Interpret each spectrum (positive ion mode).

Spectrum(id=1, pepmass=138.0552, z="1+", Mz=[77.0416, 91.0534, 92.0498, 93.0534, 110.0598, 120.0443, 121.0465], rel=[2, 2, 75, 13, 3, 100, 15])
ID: Composition C7H8NO2+; not identified further. Likely class: Benzene and substituted derivatives. It comes off at 1.9 min.
Fragment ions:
  92.0498 = C6H6N+ loss of CH2O2
  120.0443 = C7H6NO+ loss of H2O

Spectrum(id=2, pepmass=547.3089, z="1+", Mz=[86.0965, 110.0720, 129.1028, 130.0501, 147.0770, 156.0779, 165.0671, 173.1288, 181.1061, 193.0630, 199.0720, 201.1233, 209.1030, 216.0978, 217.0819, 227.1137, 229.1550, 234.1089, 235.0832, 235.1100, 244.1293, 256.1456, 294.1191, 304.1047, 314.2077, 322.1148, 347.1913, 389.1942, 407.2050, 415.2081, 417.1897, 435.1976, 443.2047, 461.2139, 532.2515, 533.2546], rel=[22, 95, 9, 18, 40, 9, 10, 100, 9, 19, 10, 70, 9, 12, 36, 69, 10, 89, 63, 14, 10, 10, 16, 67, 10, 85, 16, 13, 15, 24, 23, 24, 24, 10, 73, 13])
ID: Ion C23H43N6O9+, likely [M+H]+ of C23H42N6O9; structure open. It comes off at 2.5 min.
Fragment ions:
  86.0965 = C5H12N+
  110.0720 = C5H8N3+
  129.1028 = C6H13N2O+
  130.0501 = C5H8NO3+
  147.0770 = C5H11N2O3+
  156.0779 = C6H10N3O2+
  165.0671 = C8H9N2O2+
  173.1288 = C8H17N2O2+
  201.1233 = C9H17N2O3+
  216.0978 = C8H14N3O4+
  229.1550 = C11H21N2O3+
  234.1089 = C8H16N3O5+
  244.1293 = C10H18N3O4+
  256.1456 = C15H18N3O+
  304.1047 = C12H18NO8+
  314.2077 = C15H28N3O4+
  322.1148 = C12H20NO9+
  443.2047 = C20H31N2O9+ loss of C3H12N4

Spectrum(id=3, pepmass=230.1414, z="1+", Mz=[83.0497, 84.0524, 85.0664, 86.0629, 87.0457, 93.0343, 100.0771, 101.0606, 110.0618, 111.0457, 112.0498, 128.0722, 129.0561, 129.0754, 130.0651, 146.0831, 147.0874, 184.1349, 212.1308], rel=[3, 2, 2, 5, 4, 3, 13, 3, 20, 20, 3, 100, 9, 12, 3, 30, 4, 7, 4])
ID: Ion C11H20NO4+, likely [M+H]+ of C11H19NO4; structure open. It comes off at 2.8 min.
Fragment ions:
  100.0771 = C5H10NO+ loss of C6H10O3
  110.0618 = C6H8NO+ loss of C5H12O3
  111.0457 = C6H7O2+ loss of C5H13NO2
  128.0722 = C6H10NO2+ loss of C5H10O2
  129.0561 = C6H9O3+ loss of C5H11NO
  146.0831 = C6H12NO3+ loss of C5H8O
  184.1349 = C10H18NO2+ loss of CH2O2
  212.1308 = C11H18NO3+ loss of H2O

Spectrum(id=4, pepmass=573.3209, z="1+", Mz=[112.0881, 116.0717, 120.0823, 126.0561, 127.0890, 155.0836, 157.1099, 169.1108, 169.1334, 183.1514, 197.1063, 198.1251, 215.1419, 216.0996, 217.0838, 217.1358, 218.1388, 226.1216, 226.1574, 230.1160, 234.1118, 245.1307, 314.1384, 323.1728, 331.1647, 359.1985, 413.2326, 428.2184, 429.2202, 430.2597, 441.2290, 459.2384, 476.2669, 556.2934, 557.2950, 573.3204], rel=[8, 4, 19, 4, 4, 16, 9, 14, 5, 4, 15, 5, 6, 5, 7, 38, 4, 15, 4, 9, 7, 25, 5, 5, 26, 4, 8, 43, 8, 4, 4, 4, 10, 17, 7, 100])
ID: Ion C27H41N8O6+, likely [M+H]+ of C27H40N8O6; structure open. It comes off at 2.8 min.
Fragment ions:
  112.0881 = C5H10N3+
  116.0717 = C5H10NO2+
  120.0823 = C8H10N+
  126.0561 = C6H8NO2+
  169.1334 = C9H17N2O+
  183.1514 = C10H19N2O+
  197.1063 = C13H13N2+
  198.1251 = C9H16N3O2+
  217.1358 = C13H17N2O+
  226.1216 = C15H16NO+
  459.2384 = C22H31N6O5+ loss of C5H10N2O
  476.2669 = C22H34N7O5+ loss of C5H7NO
  556.2934 = C27H38N7O6+ loss of NH3
  573.3204 = C27H41N8O6+ (precursor)

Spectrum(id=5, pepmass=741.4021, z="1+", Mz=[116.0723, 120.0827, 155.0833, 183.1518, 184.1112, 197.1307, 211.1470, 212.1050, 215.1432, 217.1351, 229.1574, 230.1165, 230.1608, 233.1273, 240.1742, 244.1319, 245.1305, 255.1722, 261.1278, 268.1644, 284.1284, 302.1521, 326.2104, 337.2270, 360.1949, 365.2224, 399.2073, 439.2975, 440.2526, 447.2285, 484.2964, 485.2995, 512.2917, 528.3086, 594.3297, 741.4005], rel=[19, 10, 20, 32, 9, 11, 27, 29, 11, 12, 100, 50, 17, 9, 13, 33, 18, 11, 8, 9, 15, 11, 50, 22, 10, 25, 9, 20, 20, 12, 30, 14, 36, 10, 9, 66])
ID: Ion C36H53N8O9+, likely [M+H]+ of C36H52N8O9; structure open. It comes off at 3.5 min.
Ranked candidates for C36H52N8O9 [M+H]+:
  CCC(C)C(NC(=O)C1CCCN1C(=O)CNC(=O)C1CCCN1C(=O)C(N)Cc1ccccc1)C(=O)N1CCCC1C(=O)NC(CC(N)=O)C(=O)O: 0.35
  other: 0.65
Fragment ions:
  116.0723 = C5H10NO2+
  120.0827 = C8H10N+
  155.0833 = C7H11N2O2+
  184.1112 = C13H14N+
  211.1470 = C16H19+
  215.1432 = C15H19O+
  217.1351 = C13H17N2O+
  240.1742 = C17H22N+
  741.4005 = C36H53N8O9+ (precursor)

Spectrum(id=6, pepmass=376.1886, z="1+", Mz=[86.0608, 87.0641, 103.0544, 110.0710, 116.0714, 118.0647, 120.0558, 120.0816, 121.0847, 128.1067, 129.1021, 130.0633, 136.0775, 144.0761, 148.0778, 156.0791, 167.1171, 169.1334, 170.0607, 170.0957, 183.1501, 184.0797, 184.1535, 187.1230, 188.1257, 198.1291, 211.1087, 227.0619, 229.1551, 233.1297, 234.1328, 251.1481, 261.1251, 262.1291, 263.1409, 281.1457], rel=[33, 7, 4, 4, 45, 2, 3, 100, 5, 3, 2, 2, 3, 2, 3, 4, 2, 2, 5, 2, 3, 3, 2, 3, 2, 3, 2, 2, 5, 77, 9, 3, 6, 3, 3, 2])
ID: Ion C19H26N3O5+, likely [M+H]+ of C19H25N3O5; structure open. Likely class: Carboxylic acids and derivatives. It comes off at 3.6 min.
Fragment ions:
  86.0608 = C4H8NO+
  110.0710 = C5H8N3+
  116.0714 = C5H10NO2+
  120.0816 = C8H10N+
  170.0607 = C11H8NO+
  229.1551 = C11H21N2O3+ loss of C8H5NO2
  233.1297 = C13H17N2O2+ loss of C6H9NO3
  261.1251 = C14H17N2O3+ loss of C5H9NO2

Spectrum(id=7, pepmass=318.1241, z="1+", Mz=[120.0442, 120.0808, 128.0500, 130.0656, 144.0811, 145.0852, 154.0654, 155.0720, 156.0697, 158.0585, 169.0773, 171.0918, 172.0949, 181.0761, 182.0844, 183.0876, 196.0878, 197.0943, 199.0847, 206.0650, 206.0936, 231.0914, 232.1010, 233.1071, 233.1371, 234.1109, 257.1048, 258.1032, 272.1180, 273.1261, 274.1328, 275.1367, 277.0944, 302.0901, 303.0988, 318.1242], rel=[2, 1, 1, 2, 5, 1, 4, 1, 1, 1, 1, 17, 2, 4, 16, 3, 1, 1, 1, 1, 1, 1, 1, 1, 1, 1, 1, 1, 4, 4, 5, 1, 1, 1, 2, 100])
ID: Composition C19H16N3O2+; not identified further. It comes off at 3.7 min.
Fragment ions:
  120.0442 = C7H6NO+ loss of C12H10N2O
  130.0656 = C9H8N+ loss of C10H8N2O2
  144.0811 = C10H10N+ loss of C9H6N2O2
  154.0654 = C11H8N+ loss of C8H8N2O2
  169.0773 = C11H9N2+ loss of C8H7NO2
  171.0918 = C11H11N2+ loss of C8H5NO2
  181.0761 = C12H9N2+ loss of C7H7NO2
  196.0878 = C12H10N3+ loss of C7H6O2
  199.0847 = C12H11N2O+ loss of C7H5NO
  231.0914 = C16H11N2+ loss of C3H5NO2
  233.1071 = C16H13N2+ loss of C3H3NO2
  257.1048 = C18H13N2+ loss of CH3NO2
  272.1180 = C18H14N3+ loss of CH2O2
  274.1328 = C18H16N3+ loss of CO2
  277.0944 = C17H13N2O2+ loss of C2H3N
  302.0901 = C18H12N3O2+ loss of CH4
  318.1242 = C19H16N3O2+ (precursor)

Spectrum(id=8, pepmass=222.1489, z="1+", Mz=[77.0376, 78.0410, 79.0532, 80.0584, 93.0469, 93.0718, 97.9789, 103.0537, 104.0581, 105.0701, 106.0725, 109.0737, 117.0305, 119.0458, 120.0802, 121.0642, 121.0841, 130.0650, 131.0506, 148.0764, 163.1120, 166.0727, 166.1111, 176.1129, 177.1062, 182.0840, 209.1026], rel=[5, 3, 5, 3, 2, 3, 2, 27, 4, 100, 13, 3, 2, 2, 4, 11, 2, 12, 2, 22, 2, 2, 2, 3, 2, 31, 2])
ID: Composition C13H20NO2+; not identified further. It comes off at 3.8 min.
Fragment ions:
  77.0376 = C6H5+ loss of C7H15NO2
  79.0532 = C6H7+ loss of C7H13NO2
  103.0537 = C8H7+ loss of C5H13NO2
  105.0701 = C8H9+ loss of C5H11NO2
  121.0642 = C8H9O+ loss of C5H11NO
  148.0764 = C9H10NO+ loss of C4H10O

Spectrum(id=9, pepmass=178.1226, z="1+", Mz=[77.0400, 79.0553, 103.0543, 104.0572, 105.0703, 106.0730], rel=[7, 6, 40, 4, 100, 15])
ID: Composition C11H16NO+; not identified further. It comes off at 3.9 min.
Fragment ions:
  77.0400 = C6H5+ loss of C5H11NO
  79.0553 = C6H7+ loss of C5H9NO
  103.0543 = C8H7+ loss of C3H9NO
  105.0703 = C8H9+ loss of C3H7NO

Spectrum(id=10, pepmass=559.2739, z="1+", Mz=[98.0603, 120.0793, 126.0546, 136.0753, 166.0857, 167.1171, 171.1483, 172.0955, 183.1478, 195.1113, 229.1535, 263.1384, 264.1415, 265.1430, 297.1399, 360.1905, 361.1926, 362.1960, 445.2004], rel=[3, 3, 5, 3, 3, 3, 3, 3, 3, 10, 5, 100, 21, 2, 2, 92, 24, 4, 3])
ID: Ion C28H39N4O8+, likely [M+H]+ of C28H38N4O8; structure open. It comes off at 3.9 min.
Ranked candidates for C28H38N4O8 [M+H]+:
  CC(C)C(NC(=O)CCC(=O)O)C(=O)N1CCCC1C(=O)N1CCCC1C(=O)NC(Cc1ccccc1)C(=O)O (in silico): 0.14
  other: 0.86
Fragment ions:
  126.0546 = C6H8NO2+
  195.1113 = C10H15N2O2+
  229.1535 = C11H21N2O3+
  263.1384 = C14H19N2O3+
  360.1905 = C19H26N3O4+ loss of C9H13NO4

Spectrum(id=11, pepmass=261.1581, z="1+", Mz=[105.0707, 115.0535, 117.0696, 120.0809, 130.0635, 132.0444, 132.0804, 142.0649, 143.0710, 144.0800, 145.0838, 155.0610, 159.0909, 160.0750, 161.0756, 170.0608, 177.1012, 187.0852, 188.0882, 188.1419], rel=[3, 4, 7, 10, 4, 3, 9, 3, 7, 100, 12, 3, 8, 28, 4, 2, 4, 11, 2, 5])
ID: Ion C15H21N2O2+, likely [M+H]+ of C15H20N2O2; structure open. It comes off at 4.0 min.
Fragment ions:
  117.0696 = C9H9+ loss of C6H12N2O2
  120.0809 = C8H10N+ loss of C7H11NO2
  130.0635 = C9H8N+ loss of C6H13NO2
  132.0804 = C9H10N+ loss of C6H11NO2
  144.0800 = C10H10N+ loss of C5H11NO2
  159.0909 = C10H11N2+ loss of C5H10O2
  160.0750 = C10H10NO+ loss of C5H11NO
  187.0852 = C11H11N2O+ loss of C4H10O
  188.1419 = C13H18N+ loss of C2H3NO2

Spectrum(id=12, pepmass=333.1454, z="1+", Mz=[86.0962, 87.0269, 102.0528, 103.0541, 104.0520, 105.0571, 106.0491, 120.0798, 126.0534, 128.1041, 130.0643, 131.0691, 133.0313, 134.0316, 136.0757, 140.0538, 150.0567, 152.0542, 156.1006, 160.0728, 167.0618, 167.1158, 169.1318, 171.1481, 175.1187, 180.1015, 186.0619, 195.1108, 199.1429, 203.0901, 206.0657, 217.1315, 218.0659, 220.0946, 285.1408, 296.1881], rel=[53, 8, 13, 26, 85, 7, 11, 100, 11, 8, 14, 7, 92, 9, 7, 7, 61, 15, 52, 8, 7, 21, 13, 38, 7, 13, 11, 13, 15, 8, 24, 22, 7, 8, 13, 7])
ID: Ion C14H25N2O5S+, likely [M+H]+ of C14H24N2O5S; structure open. Likely class: Carboxylic acids and derivatives. It comes off at 4.1 min.
Fragment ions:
  86.0962 = C5H12N+
  87.0269 = C4H7S+
  103.0541 = C8H7+
  104.0520 = C4H10NS+
  106.0491 = C3H8NO3+
  120.0798 = C8H10N+
  126.0534 = C6H8NO2+
  130.0643 = C9H8N+
  133.0313 = C5H9O2S+
  136.0757 = C8H10NO+ loss of C6H15NO4S
  156.1006 = C8H14NO2+ loss of C6H11NO3S
  167.0618 = C11H7N2+ loss of C3H18O5S
  169.1318 = C9H17N2O+ loss of C5H8O4S
  171.1481 = C9H19N2O+ loss of C5H6O4S
  180.1015 = C10H14NO2+ loss of C4H11NO3S
  199.1429 = C10H19N2O2+ loss of C4H6O3S
  206.0657 = C11H12NOS+ loss of C3H13NO4
  218.0659 = C12H12NOS+ loss of C2H13NO4
  220.0946 = C12H14NO3+ loss of C2H11NO2S

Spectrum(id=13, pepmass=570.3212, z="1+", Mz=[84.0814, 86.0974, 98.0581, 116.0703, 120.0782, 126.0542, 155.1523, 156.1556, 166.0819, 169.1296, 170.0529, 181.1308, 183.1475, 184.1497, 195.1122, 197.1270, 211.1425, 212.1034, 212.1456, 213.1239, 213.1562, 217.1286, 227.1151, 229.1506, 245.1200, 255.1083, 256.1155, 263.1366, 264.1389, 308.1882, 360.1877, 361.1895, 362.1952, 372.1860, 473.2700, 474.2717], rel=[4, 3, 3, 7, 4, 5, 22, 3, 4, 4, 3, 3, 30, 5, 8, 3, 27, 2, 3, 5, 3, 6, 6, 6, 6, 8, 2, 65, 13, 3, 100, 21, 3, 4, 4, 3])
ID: Ion C30H44N5O6+, likely [M+H]+ of C30H43N5O6; structure open. Likely class: Polypeptides. It comes off at 4.2 min.
Ranked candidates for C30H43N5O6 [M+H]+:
  CC(C)CC(N)C(=O)N1CCCC1C(=O)N1CCCC1C(=O)N1CCCC1C(=O)NC(Cc1ccccc1)C(=O)O: 0.24
  CCC(C)C(NC(=O)C1CCCN1)C(=O)N1CCCC1C(=O)N1CCCC1C(=O)NC(Cc1ccccc1)C(=O)O (in silico): 0.05
  CCC(C)C(N)C(=O)N1CCCC1C(=O)N1CCCC1C(=O)N1CCCC1C(=O)NC(Cc1ccccc1)C(=O)O (in silico): 0.03
  other: 0.68
Fragment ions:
  116.0703 = C5H10NO2+
  126.0542 = C6H8NO2+
  166.0819 = C4H12N3O4+
  195.1122 = C10H15N2O2+
  213.1239 = C10H17N2O3+
  217.1286 = C8H17N4O3+
  227.1151 = C9H15N4O3+
  255.1083 = C10H15N4O4+
  372.1860 = C15H26N5O6+ loss of C15H18
  473.2700 = C26H37N2O6+ loss of C4H7N3

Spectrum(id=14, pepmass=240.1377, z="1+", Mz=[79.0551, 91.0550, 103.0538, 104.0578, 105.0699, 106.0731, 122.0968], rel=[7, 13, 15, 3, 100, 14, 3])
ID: Composition C16H18NO+; not identified further. It comes off at 5.1 min.
Fragment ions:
  79.0551 = C6H7+ loss of C10H11NO
  91.0550 = C7H7+ loss of C9H11NO
  103.0538 = C8H7+ loss of C8H11NO
  105.0699 = C8H9+ loss of C8H9NO

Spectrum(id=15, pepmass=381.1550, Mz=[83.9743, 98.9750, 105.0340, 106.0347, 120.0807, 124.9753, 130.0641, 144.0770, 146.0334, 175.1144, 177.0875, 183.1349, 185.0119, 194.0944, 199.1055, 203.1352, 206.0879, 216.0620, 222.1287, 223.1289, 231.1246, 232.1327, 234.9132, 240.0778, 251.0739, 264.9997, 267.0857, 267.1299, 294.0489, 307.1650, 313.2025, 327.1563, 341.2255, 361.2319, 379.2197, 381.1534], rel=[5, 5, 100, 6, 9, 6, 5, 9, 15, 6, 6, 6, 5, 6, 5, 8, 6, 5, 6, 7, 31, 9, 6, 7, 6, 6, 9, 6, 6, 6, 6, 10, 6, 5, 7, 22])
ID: Not annotated. It comes off at 5.2 min.

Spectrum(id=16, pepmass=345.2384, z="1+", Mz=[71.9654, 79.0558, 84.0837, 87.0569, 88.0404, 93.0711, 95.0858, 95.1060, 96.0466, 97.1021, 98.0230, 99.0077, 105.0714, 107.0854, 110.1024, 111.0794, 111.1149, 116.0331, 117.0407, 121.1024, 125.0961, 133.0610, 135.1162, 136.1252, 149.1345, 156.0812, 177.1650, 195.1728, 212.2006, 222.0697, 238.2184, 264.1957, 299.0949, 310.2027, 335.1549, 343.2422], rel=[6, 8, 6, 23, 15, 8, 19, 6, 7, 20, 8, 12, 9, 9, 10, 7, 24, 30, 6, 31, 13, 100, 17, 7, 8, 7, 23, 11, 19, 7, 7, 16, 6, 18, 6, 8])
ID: Ion C17H33N2O5+, likely [M+H]+ of C17H32N2O5; structure open. Likely class: Carboxylic acids and derivatives. It comes off at 5.3 min.
Ranked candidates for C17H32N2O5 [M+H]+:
  3-hydroxytridecanoyl asparagine, CCCCCCCCCCC(O)CC(=O)NC(CC(N)=O)C(=O)O (in silico): 0.13
  other: 0.87
Fragment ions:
  79.0558 = C6H7+
  87.0569 = C3H7N2O+
  88.0404 = C3H6NO2+
  93.0711 = C7H9+
  95.0858 = C7H11+
  97.1021 = C7H13+
  98.0230 = C4H4NO2+
  99.0077 = C4H3O3+
  105.0714 = C8H9+
  107.0854 = C8H11+
  111.0794 = C7H11O+
  116.0331 = C4H6NO3+
  121.1024 = C9H13+
  125.0961 = C8H13O+
  133.0610 = C4H9N2O3+
  135.1162 = C10H15+
  149.1345 = C11H17+ loss of C6H16N2O5
  156.0812 = C11H10N+ loss of C6H23NO5
  177.1650 = C13H21+ loss of C4H12N2O5
  195.1728 = C13H23O+ loss of C4H10N2O4
  212.2006 = C13H26NO+ loss of C4H7NO4
  238.2184 = C15H28NO+ loss of C2H5NO4
  264.1957 = C16H26NO2+ loss of CH7NO3
  310.2027 = C17H28NO4+ loss of H2O + NH3

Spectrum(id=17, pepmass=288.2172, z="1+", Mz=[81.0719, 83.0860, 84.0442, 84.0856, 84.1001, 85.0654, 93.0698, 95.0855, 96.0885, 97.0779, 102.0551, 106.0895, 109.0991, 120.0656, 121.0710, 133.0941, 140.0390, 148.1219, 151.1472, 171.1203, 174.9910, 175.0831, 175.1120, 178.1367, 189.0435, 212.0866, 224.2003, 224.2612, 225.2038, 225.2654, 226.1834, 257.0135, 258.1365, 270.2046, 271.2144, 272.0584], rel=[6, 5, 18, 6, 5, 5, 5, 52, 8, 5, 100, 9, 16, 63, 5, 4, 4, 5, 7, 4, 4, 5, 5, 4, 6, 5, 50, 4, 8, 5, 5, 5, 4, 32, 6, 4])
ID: Composition C15H30NO4+; not identified further. Likely class: Carboxylic acids and derivatives. It comes off at 5.5 min.
Fragment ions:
  83.0860 = C6H11+
  84.0442 = C4H6NO+
  85.0654 = C5H9O+
  93.0698 = C7H9+ loss of C8H21NO4
  95.0855 = C7H11+ loss of C8H19NO4
  102.0551 = C4H8NO2+ loss of C11H22O2
  120.0656 = C4H10NO3+ loss of C11H20O
  151.1472 = C11H19+ loss of C4H11NO4
  175.1120 = C12H15O+ loss of C3H15NO3
  224.2003 = C14H26NO+ loss of CH2O2 + H2O
  270.2046 = C15H28NO3+ loss of H2O

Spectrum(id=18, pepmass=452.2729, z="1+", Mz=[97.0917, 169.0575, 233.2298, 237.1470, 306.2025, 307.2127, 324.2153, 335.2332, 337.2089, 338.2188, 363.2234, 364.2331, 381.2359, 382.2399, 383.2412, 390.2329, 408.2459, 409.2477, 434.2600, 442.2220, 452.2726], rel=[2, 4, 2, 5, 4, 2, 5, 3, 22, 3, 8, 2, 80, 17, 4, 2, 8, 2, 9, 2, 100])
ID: Ion C21H39N3NaO6+, likely [M+Na]+ of C21H39N3O6; structure open. It comes off at 5.6 min.
Fragment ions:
  169.0575 = C5H10N2NaO3+
  363.2234 = C18H32N2NaO4+ loss of C3H7NO2
  434.2600 = C21H37N3NaO5+ loss of H2O
  452.2726 = C21H39N3NaO6+ (precursor)

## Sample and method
Source given for the study: environmental samples
Mass spectrometer: maXis
Preparation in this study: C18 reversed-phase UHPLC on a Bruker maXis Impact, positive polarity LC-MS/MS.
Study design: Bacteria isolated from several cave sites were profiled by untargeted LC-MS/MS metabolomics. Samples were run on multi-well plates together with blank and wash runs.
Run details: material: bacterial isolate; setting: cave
Project: Cave Bacteria Metabolic Profiling
Repository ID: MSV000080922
